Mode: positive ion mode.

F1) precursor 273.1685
strong (>30%): 255.1585 [C14H23O4+ loss of H2O] 237.1484 [C14H21O3+ loss of 2 H2O] 219.1381 [C14H19O2+ loss of 3 H2O] 209.1537 [C13H21O2+ loss of CH2O2 + H2O] 191.1432 [C13H19O+ loss of CH6O4] 173.1326 [C13H17+ loss of CH8O5] 95.0861 [C7H11+ loss of C7H14O5] 81.0705 [C6H9+ loss of C8H16O5]
medium (5-30%): 256.1332 201.1275 [C14H17O+ loss of H8O4] 183.1171 [C14H15+ loss of H10O5] 167.1432 [C11H19O+ loss of C3H6O4] 163.1482 [C12H19+ loss of C2H6O5] 159.1169 [C12H15+ loss of C2H10O5] 149.1326 [C11H17+ loss of C3H8O5] 147.1169 [C11H15+ loss of C3H10O5] 145.1013 [C11H13+ loss of C3H12O5] 135.0807 [C9H11O+ loss of C5H14O4] 131.0857 [C10H11+ loss of C4H14O5] 121.0652 [C8H9O+ loss of C6H16O4] 117.0702 [C9H9+ loss of C5H16O5] 109.1016 [C8H13+ loss of C6H12O5] 107.0860 [C8H11+ loss of C6H14O5] 105.0703 [C8H9+ loss of C6H16O5] 97.0653 [C6H9O+ loss of C8H16O4] 93.0705 [C7H9+ loss of C7H16O5] 91.0548 [C7H7+ loss of C7H18O5] 79.0548 [C6H7+ loss of C8H18O5]
Call: Ion C14H25O5+, likely [M+H]+ of C14H24O5; structure open. Confidence 0.99. Retention 274 s.

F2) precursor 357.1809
strong (>30%): 357.1820 [C20H25N2O4+ precursor]
medium (5-30%): 234.1491 [C14H20NO2+ loss of C6H5NO2] 216.1393 [C14H18NO+ loss of C6H7NO3] 130.0865 [C6H12NO2+] 105.0703 [C8H9+] 103.0547 [C8H7+] 96.0449 [C5H6NO+] 86.0970 [C5H12N+]
weak (<5%): 339.1818 311.1755 [C19H23N2O2+ loss of CH2O2] 295.0721 262.1437 [C15H20NO3+ loss of C5H5NO] 250.1545 220.1338 [C13H18NO2+ loss of C7H7NO2] 188.1435 [C13H18N+ loss of C7H7NO4] 174.1276 [C12H16N+ loss of C8H9NO4] 155.1180 [C8H15N2O+] 143.0949 132.1021 [C6H14NO2+] 131.0493 [C9H7O+] 123.1173 [C9H15+] 116.0710 [C5H10NO2+] 112.0761 [C6H10NO+] 95.0496 [C6H7O+] 89.0603 88.0398 [C3H6NO2+] 84.0815 [C5H10N+] 81.0705 [C6H9+]
Call: Ion C20H25N2O4+; neutral C20H24N2O4, RDBE 10; structure open. Retention 267 s.

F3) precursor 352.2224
strong (>30%): 352.2202 [C18H30N3O4+ precursor] 334.2122 [C18H28N3O3+ loss of H2O] 175.1231 [C11H15N2+ loss of C7H15NO4]
medium (5-30%): 288.2071 [C17H26N3O+ loss of CH2O2 + H2O] 193.1336 [C11H17N2O+ loss of C7H13NO3] 177.1388 [C11H17N2+ loss of C7H13NO4] 107.0608 [C6H7N2+]
weak (<5%): 316.2280 221.1282 180.1022 176.1307 147.0914 119.0609 112.0875 86.0970 84.0814
Call: Ion C18H30N3O4+, likely [M+H]+ of C18H29N3O4; structure open. Confidence 0.90. Retention 266 s.

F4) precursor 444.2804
strong (>30%): 103.0395 [C4H7O3+]
medium (5-30%): 235.1177 [C10H19O6+] 207.1228 [C9H19O5+] 147.0653 [C6H11O4+] 133.0862 [C6H13O3+] 131.0705 [C6H11O3+] 89.0604 [C4H9O2+] 87.0447 [C4H7O2+]
weak (<5%): 427.2540 293.2117 293.1608 275.2000 267.1342 253.1278 216.0770 191.0914 163.0969 121.0863 [C5H13O3+] 119.0704 116.0712 103.0758 86.0970 84.0816
Call: Ion C19H42NO10+, likely [M+NH4]+ of C19H38O10; structure open. Likely class: Carboxylic acids and derivatives. Confidence 0.95. Retention 272 s.
Structure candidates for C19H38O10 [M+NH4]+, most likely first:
  CC(C)(C)OC(=O)COCCOCCOCCOCCOCCOCCOCO (in silico) (0.04)
  CC(C)OCCOCCOCCOCCOCCOCCOCCOCC(=O)O (0.04)
  CCOC(=O)COCCOCCOCCOCCOCCOCCOCCOC (0.03)
  not listed (0.89)

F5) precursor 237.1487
strong (>30%): 237.1482 [C14H21O3+ precursor] 219.1381 [C14H19O2+ loss of H2O] 201.1275 [C14H17O+ loss of 2 H2O] 191.1430 [C13H19O+ loss of CH2O2] 177.1275 [C12H17O+ loss of C2H4O2] 173.1328 [C13H17+ loss of CH2O2 + H2O] 135.0806 [C9H11O+ loss of C5H10O2] 131.0857 [C10H11+ loss of C4H10O3] 125.0601 107.0861 [C8H11+ loss of C6H10O3] 95.0861 [C7H11+ loss of C7H10O3] 93.0704 [C7H9+ loss of C7H12O3] 81.0705 [C6H9+ loss of C8H12O3] 79.0549 [C6H7+ loss of C8H14O3]
medium (5-30%): 209.1537 183.1172 [C14H15+ loss of 3 H2O] 167.1431 159.1169 [C12H15+ loss of C2H6O3] 153.0913 149.1327 [C11H17+ loss of C3H4O3] 121.0652 [C8H9O+ loss of C6H12O2] 113.0601 111.0445 109.1016 [C8H13+ loss of C6H8O3] 107.0496 [C7H7O+ loss of C7H14O2] 97.0653 [C6H9O+ loss of C8H12O2] 91.0548 [C7H7+ loss of C7H14O3] 83.0498
Call: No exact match. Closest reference: 8-[3-oxo-2-[(E)-pent-2-enyl]cyclopenten-1-yl]octanoic acid, CCC=CCC1=C(CCCCCCCC(=O)O)CCC1=O ([M+H]+ 293.2111), shifted by -56.0626 (-C4H8). Formula C14H20O3, [M+H]+. The scaffold is a hypothesis. Possibly an in-source product of F1. Retention 273 s.

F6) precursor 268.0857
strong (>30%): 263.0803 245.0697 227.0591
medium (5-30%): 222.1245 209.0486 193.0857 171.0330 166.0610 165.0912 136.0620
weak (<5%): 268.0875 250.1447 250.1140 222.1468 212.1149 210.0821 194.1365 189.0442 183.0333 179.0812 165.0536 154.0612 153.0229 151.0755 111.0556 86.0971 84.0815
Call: Not annotated. Retention 275 s.

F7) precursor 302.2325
strong (>30%): 302.2327 [C16H32NO4+ precursor] 284.2219 [C16H30NO3+ loss of H2O]
medium (5-30%): 285.1153 266.2114 [C16H28NO2+ loss of 2 H2O] 225.1122 207.1018 189.0911 161.0961 [C11H13O+ loss of C5H19NO3] 147.0806 [C10H11O+ loss of C6H21NO3] 133.1014 [C10H13+ loss of C6H19NO4] 121.1014 [C9H13+ loss of C7H19NO4] 119.0858 [C9H11+ loss of C7H21NO4] 81.0693 [C6H9+]
weak (<5%): 284.1890 248.2007 [C16H26NO+ loss of 3 H2O] 179.1066 171.0806 143.0855 [C11H11+ loss of C5H21NO4] 135.1170 [C10H15+ loss of C6H17NO4] 109.1003 107.0846 107.0482 105.0690 97.0640 95.0848 [C7H11+] 93.0691 [C7H9+] 91.0535 [C7H7+] 79.0536 [C6H7+]
Call: Ion formula C16H32NO4+; adduct and structure open. Confidence 0.93. Retention 259 s.

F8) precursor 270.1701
strong (>30%): 270.1700 [C14H24NO4+ precursor] 252.1594 [C14H22NO3+ loss of H2O] 177.1275 [C12H17O+ loss of C2H7NO3] 153.1275 [C10H17O+ loss of C4H7NO3] 149.1326 [C11H17+ loss of C3H7NO4] 135.1170 [C10H15+ loss of C4H9NO4] 133.1014 [C10H13+ loss of C4H11NO4] 107.0860 [C8H11+ loss of C6H13NO4] 93.0704 [C7H9+ loss of C7H15NO4] 76.0400 [C2H6NO2+ loss of C12H18O2]
medium (5-30%): 206.1541 [C13H20NO+ loss of CH2O2 + H2O] 195.1381 [C12H19O2+ loss of C2H5NO2] 159.1169 [C12H15+ loss of C2H9NO4] 151.1119 [C10H15O+ loss of C4H9NO3] 135.0809 [C9H11O+ loss of C5H13NO3] 131.0857 [C10H11+ loss of C4H13NO4] 121.1015 [C9H13+ loss of C5H11NO4] 119.0858 [C9H11+ loss of C5H13NO4] 118.0502 [C4H8NO3+ loss of C10H16O] 117.0702 [C9H9+ loss of C5H15NO4] 105.0703 [C8H9+ loss of C6H15NO4] 97.0653 [C6H9O+ loss of C8H15NO3] 95.0861 [C7H11+ loss of C7H13NO4] 91.0548 [C7H7+ loss of C7H17NO4] 83.0498 [C5H7O+ loss of C9H17NO3] 81.0705 [C6H9+ loss of C8H15NO4] 79.0549 [C6H7+ loss of C8H17NO4]
weak (<5%): 182.0813 [C9H12NO3+ loss of C5H12O]
Call: Ion C14H24NO4+, likely [M+H]+ of C14H23NO4; structure open. Confidence 0.71. Retention 278 s.
Structure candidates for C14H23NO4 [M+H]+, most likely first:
  CCCCCC1C(=O)CCC1CC(=O)NCC(=O)O (in silico) (0.12)
  not listed (0.88)

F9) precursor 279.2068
strong (>30%): 279.2068 [C16H27N2O2+ precursor] 120.0812 [C8H10N+ loss of C8H17NO2]
medium (5-30%): 261.1966 [C16H25N2O+ loss of H2O] 238.1416 86.0971 [C5H12N+ loss of C11H15NO2]
weak (<5%): 261.1465 243.1373 243.1044 233.1673 233.1318 220.1310 219.0570 165.0661 [C8H9N2O2+ loss of C8H18] 161.1328 133.1014 132.1026 121.1016 119.0858 109.1019 107.0858 105.0703 103.0548 95.0861 95.0498 93.0704 91.0548 84.0815 81.0706
Call: Ion formula C16H27N2O2+; adduct and structure open. Confidence 0.94. Retention 283 s.

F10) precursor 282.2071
strong (>30%): 282.2066 [C16H28NO3+ precursor]
medium (5-30%): 264.1958 [C16H26NO2+ loss of H2O] 264.1235 246.1126 220.2061 [C15H26N+ loss of CH2O3] 218.1905 [C15H24N+ loss of CH2O2 + H2O] 138.1279 [C9H16N+ loss of C7H12O3]
weak (<5%): 264.1621 254.1754 [C14H24NO3+ loss of C2H4] 250.0902 246.1853 [C16H24NO+ loss of 2 H2O] 236.1276 218.1174 194.1180 [C11H16NO2+ loss of C5H12O] 176.1070 167.0940 151.0755 [C9H11O2+ loss of C7H17NO] 150.1278 [C10H16N+ loss of C6H12O3] 133.1014 [C10H13+ loss of C6H15NO3] 126.1279 [C8H16N+ loss of C8H12O3] 119.0858 [C9H11+ loss of C7H17NO3] 116.0711 [C5H10NO2+ loss of C11H18O] 110.0717 109.0653 [C7H9O+ loss of C9H19NO2] 95.0861 [C7H11+ loss of C9H17NO3] 84.0813 [C5H10N+ loss of C11H18O3] 83.0860 [C6H11+ loss of C10H17NO3] 81.0705 [C6H9+]
Call: Ion C16H28NO3+, likely [M+H]+ of C16H27NO3; structure open. Confidence 0.82. Retention 264 s.

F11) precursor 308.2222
strong (>30%): 308.2220 [C18H30NO3+ precursor] 290.2114 [C18H28NO2+ loss of H2O]
medium (5-30%): 272.2008 [C18H26NO+ loss of 2 H2O]
weak (<5%): 290.1823 267.1203 262.1533 262.1084 254.1901 248.2009 [C16H26NO+ loss of C2H4O2] 246.2216 246.1850 244.2059 216.1020 214.0857 204.1374 190.1222 166.0860 163.1357 137.0593 125.0959 122.0968 [C8H12N+ loss of C10H18O3] 121.1006 120.0811 [C8H10N+ loss of C10H20O3] 107.0852 105.0704 91.0544 84.0813 81.0700
Call: Ion C18H30NO3+, likely [M+H]+ of C18H29NO3; structure open. Confidence 0.93. Retention 279 s.

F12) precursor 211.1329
strong (>30%): 175.1117 [C12H15O+ loss of 2 H2O] 157.1012 [C12H13+ loss of 3 H2O] 147.1168 [C11H15+ loss of CH2O2 + H2O] 119.0858 [C9H11+ loss of C3H8O3] 81.0705 [C6H9+ loss of C6H10O3]
medium (5-30%): 211.1320 [C12H19O3+ precursor] 193.1223 [C12H17O2+ loss of H2O] 165.1274 [C11H17O+ loss of CH2O2] 149.0597 133.1013 [C10H13+ loss of C2H6O3] 129.0700 [C10H9+ loss of C2H10O3] 123.1170 [C9H15+ loss of C3H4O3] 121.1014 [C9H13+ loss of C3H6O3] 109.0651 [C7H9O+ loss of C5H10O2] 107.0859 [C8H11+ loss of C4H8O3] 105.0703 [C8H9+ loss of C4H10O3] 97.0652 [C6H9O+ loss of C6H10O2] 95.0860 [C7H11+ loss of C5H8O3] 95.0496 [C6H7O+ loss of C6H12O2] 93.0703 [C7H9+ loss of C5H10O3] 91.0547 [C7H7+ loss of C5H12O3] 79.0548 [C6H7+ loss of C6H12O3]
weak (<5%): 149.0961 131.0856 123.0807 [C8H11O+ loss of C4H8O2] 105.0339 83.0861 [C6H11+ loss of C6H8O3] 83.0497 [C5H7O+ loss of C7H12O2]
Call: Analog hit: FA 12:2;O2 | [M+H]+ | delta -18.0106 | -H2O. That gives C12H19O3+. The scaffold is a hypothesis. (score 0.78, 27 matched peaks). Retention 284 s.

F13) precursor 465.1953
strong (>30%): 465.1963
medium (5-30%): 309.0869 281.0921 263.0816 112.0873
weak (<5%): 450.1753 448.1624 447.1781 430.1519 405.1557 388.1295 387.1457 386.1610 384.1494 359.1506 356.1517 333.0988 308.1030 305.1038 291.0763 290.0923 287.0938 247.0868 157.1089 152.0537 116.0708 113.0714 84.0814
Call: No confident match or formula. Retention 306 s.

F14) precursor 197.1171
strong (>30%): 151.1118 [C10H15O+ loss of CH2O2] 133.1013 [C10H13+ loss of CH2O2 + H2O] 109.1016 [C8H13+ loss of C3H4O3] 91.0548 [C7H7+ loss of C4H10O3]
medium (5-30%): 197.1163 [C11H17O3+ precursor] 179.1067 [C11H15O2+ loss of H2O] 161.0961 [C11H13O+ loss of 2 H2O] 154.0569 145.0516 143.0856 [C11H11+ loss of 3 H2O] 136.0463 123.1171 [C9H15+ loss of C2H2O3] 119.0858 [C9H11+ loss of C2H6O3] 107.0860 [C8H11+ loss of C3H6O3] 105.0703 [C8H9+ loss of C3H8O3] 93.0704 [C7H9+ loss of C4H8O3] 83.0497 [C5H7O+ loss of C6H10O2] 81.0705 [C6H9+ loss of C5H8O3] 79.0549 [C6H7+ loss of C5H10O3]
weak (<5%): 137.0962 117.0702 113.0600 109.0651 97.0653 95.0860 95.0496 [C6H7O+ loss of C5H10O2] 85.0654 83.0862
Call: Ion formula C11H17O3+; adduct and structure open. Confidence 1.00. Retention 269 s.

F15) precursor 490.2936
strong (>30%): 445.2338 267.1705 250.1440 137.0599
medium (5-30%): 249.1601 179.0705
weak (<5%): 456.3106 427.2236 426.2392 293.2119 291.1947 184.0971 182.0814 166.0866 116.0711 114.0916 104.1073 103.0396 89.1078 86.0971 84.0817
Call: Unassigned. Retention 282 s.

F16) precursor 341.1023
strong (>30%): 323.0917 [C19H15O5+ loss of H2O] 297.1122 [C18H17O4+ loss of CO2] 265.0860 [C17H13O3+ loss of C2H4O3] 237.0910 [C16H13O2+ loss of C3H4O4]
medium (5-30%): 308.0681 291.0658 [C18H11O4+ loss of CH6O2] 282.0887 263.0705 [C17H11O3+ loss of C2H6O3] 250.0626 247.0755 [C17H11O2+ loss of C2H6O4] 234.0676 233.0598 [C16H9O2+ loss of C3H8O4] 205.0647 [C15H9O+ loss of C4H8O5] 137.0598 [C8H9O2+] 84.0815
weak (<5%): 341.1035 [C19H17O6+ precursor] 323.1860 309.0762 305.1759 287.1648 279.1021 266.0933 222.0673 219.0808 [C16H11O+ loss of C3H6O5] 95.0864 95.0498 93.0704 81.0707
Call: Ion C19H17O6+, likely [M+H]+ of C19H16O6; structure open. Confidence 0.94. Retention 259 s.

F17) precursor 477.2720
strong (>30%): 263.1391 [C14H19N2O3+] 215.1392 [C10H19N2O3+] 187.1442 [C9H19N2O2+] 120.0811 [C8H10N+] 116.0710 [C5H10NO2+]
medium (5-30%): 362.2077 [C19H28N3O4+ loss of C5H9NO2] 101.0714 [C4H9N2O+] 86.0970 [C5H12N+]
weak (<5%): 397.2535 317.1857 [C18H25N2O3+ loss of C6H12N2O3] 221.1286 143.1182 142.1227 84.0814 84.0450
Call: Ion C24H37N4O6+, likely [M+H]+ of C24H36N4O6; structure open. Confidence 0.99. Retention 260 s.
Structure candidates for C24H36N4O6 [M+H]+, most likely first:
  CCC(C)C(NC(=O)C(N)C(C)O)C(=O)NC(Cc1ccccc1)C(=O)N1CCCC1C(=O)O (in silico) (0.19)
  CC(C)CC(NC(=O)C(N)C(C)O)C(=O)NC(Cc1ccccc1)C(=O)N1CCCC1C(=O)O (in silico) (0.03)
  not listed (0.78)

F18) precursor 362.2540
strong (>30%): 309.2059 [C18H29O4+ loss of 2 H2O + NH3] 291.1955 [C18H27O3+ loss of H9NO3] 273.1848 [C18H25O2+ loss of H11NO4] 211.1328 173.1174 [C9H17O3+ loss of C9H19NO3] 147.1169 [C11H15+] 137.0962 [C9H13O+] 81.0705 [C6H9+]
medium (5-30%): 193.1223 [C12H17O2+ loss of C6H19NO4] 189.1123 [C9H17O4+ loss of C9H19NO2] 165.1275 [C11H17O+ loss of C7H19NO5] 163.1118 [C11H15O+ loss of C7H21NO5] 155.1067 [C9H15O2+] 149.0962 [C10H13O+] 145.1013 [C11H13+] 125.0964 [C8H13O+] 123.0807 [C8H11O+] 121.1015 [C9H13+] 119.0858 [C9H11+] 109.1016 [C8H13+] 109.0652 [C7H9O+] 107.0859 [C8H11+] 105.0703 [C8H9+] 97.1017 [C7H13+] 95.0860 [C7H11+] 95.0497 [C6H7O+] 93.0704 [C7H9+] 79.0548 [C6H7+]
Call: Ion formula C18H36NO6+; adduct and structure open. Confidence 1.00. Retention 289 s.

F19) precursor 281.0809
strong (>30%): 263.1067 263.0705 [C17H11O3+ loss of H2O] 237.0910 [C16H13O2+ loss of CO2] 219.0806 [C16H11O+ loss of CH2O3] 187.0755 133.0650 [C9H9O+ loss of C8H4O3] 107.0496 [C7H7O+ loss of C10H6O3]
medium (5-30%): 239.1067 235.0755 [C16H11O2+ loss of CH2O2] 209.0962 [C15H13O+ loss of C2O3] 191.0856 [C15H11+ loss of C2H2O4] 161.0598 [C10H9O2+ loss of C7H4O2] 145.0649 [C10H9O+ loss of C7H4O3] 144.0571 [C10H8O+•] 121.0844 120.0811
weak (<5%): 245.0959 235.1110 229.0762 221.0964 194.0728 181.0648 159.0805 143.0493 [C10H7O+ loss of C7H6O3] 122.0878 115.0544 95.0497 79.0549
Call: Ion formula C17H13O4+; adduct and structure open. Confidence 1.00. Retention 277 s.

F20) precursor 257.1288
strong (>30%): 257.1285 [C15H17N2O2+ precursor] 84.0814 [C5H10N+ loss of C10H7NO2]
medium (5-30%): 146.0601 [C9H8NO+ loss of C6H9NO]
weak (<5%): 119.0860
Call: Ion formula C15H17N2O2+; adduct and structure open. Confidence 0.99. Retention 290 s.

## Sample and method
Organism: Mus musculus
MS platform: Q Exactive
Preparation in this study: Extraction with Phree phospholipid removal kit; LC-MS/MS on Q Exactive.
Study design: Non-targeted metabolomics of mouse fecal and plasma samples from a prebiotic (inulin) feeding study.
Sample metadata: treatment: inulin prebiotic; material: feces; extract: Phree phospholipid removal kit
Title: Plasma and Fecal Samples
Keywords: metabolomics, plasma
MassIVE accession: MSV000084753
